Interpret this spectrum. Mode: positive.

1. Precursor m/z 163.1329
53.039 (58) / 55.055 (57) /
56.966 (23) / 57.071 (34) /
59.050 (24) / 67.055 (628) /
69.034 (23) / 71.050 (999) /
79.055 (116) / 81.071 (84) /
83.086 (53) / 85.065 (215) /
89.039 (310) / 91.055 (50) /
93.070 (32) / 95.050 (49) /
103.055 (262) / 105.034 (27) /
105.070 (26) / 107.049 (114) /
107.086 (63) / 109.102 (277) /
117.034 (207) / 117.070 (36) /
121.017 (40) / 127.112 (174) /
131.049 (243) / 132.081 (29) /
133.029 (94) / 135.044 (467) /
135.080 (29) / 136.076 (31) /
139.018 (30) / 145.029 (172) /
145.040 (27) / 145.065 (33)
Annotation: Ion C8H19O3+, likely [M+H]+ of C8H18O3; structure open. Energy setting: 27.5.
Assigned peaks: 53.039 C4H5+ | 55.055 C4H7+ | 67.055 C5H7+ | 71.050 C4H7O+ | 79.055 C6H7+ | 81.071 C6H9+ | 83.086 C6H11+ | 85.065 C5H9O+ | 109.102 C8H13+ | 127.112 C8H15O+

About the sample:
Source given for the study: Punica granatum
MS platform: Q Exactive
Data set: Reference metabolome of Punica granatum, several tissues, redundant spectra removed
